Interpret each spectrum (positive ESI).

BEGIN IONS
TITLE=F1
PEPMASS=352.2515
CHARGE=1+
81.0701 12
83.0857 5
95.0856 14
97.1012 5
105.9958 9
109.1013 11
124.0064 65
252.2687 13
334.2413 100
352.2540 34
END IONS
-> Likely formula C17H37NO4S ([M+H]+, ion C17H38NO4S+). Class: Organic sulfonic acids and derivatives. Eluted at 9.6 min.
Peak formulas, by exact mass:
352.2540 C17H38NO4S+ precursor
334.2413 C17H36NO3S+ (loss of H2O)
252.2687 C17H34N+ (loss of H4O4S)
124.0064 C2H6NO3S+
109.1013 C8H13+
105.9958 C2H4NO2S+
97.1012 C7H13+
95.0856 C7H11+
83.0857 C6H11+
81.0701 C6H9+
Possible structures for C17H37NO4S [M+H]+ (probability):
Capnine, CC(C)CCCCCCCCCCCC(O)C(N)CS(=O)(=O)O (30%)
CCCCCCCCCCCCCCC(O)C(N)CS(=O)(=O)O (in silico) (8%)
other (62%)

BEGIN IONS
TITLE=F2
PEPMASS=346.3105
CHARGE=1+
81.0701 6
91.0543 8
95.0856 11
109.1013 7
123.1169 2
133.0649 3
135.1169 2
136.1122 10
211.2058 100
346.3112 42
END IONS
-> Likely formula C23H40NO ([M]+, ion C23H40NO+). Eluted at 9.6 min.
Peak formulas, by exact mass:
346.3112 C23H40NO+ precursor
211.2058 C14H27O+
136.1122 C9H14N+
109.1013 C8H13+
95.0856 C7H11+
91.0543 C7H7+
81.0701 C6H9+
Possible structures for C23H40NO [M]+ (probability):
CCCCCCCCCCC(=O)CCC[N+](C)(C)Cc1ccccc1 (in silico) (17%)
other (83%)

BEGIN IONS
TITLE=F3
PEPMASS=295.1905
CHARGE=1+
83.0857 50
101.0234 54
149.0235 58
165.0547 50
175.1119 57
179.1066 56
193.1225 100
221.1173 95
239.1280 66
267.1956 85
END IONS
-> Ion formula C17H27O4+; adduct and structure open. Eluted at 9.6 min.
Peak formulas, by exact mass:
267.1956 C16H27O3+ (loss of CO)
239.1280 C13H19O4+ (loss of C4H8)
221.1173 C13H17O3+ (loss of C4H10O)
193.1225 C12H17O2+
179.1066 C11H15O2+
175.1119 C12H15O+
165.0547 C9H9O3+
149.0235 C8H5O3+
101.0234 C4H5O3+
83.0857 C6H11+

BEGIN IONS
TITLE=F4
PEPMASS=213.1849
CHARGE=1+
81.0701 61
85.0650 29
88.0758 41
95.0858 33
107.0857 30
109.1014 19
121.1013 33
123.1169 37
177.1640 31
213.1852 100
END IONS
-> Likely formula C13H24O2 ([M+H]+, ion C13H25O2+). Eluted at 9.6 min.
Peak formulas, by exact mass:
213.1852 C13H25O2+ precursor
177.1640 C13H21+ (loss of 2 H2O)
123.1169 C9H15+ (loss of C4H10O2)
109.1014 C8H13+
107.0857 C8H11+
95.0858 C7H11+
85.0650 C5H9O+
81.0701 C6H9+

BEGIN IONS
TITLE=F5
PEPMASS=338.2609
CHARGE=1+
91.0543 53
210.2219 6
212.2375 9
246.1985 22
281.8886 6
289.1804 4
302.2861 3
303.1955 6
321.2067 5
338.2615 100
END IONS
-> Ion formula C21H37ClN+; adduct and structure open. Class: Benzene and substituted derivatives. Eluted at 9.6 min.
Peak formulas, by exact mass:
338.2615 C21H37ClN+ precursor
246.1985 C14H29ClN+ (loss of C7H8)
212.2375 C14H30N+
210.2219 C14H28N+
91.0543 C7H7+
Possible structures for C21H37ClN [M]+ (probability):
benzyl-(12-chlorododecyl)-dimethylazanium, C[N+](C)(CCCCCCCCCCCCCl)Cc1ccccc1 (48%)
other (52%)

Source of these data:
Source given for the study: Ocean Environmental Samples
MS platform: Q Exactive
Study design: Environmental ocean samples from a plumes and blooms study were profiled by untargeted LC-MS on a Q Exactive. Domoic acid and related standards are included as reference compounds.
This injection: method: Q Exactive LC-MS
Title: 220420 PlumesBlooms EnvMetabOrbi
Accession: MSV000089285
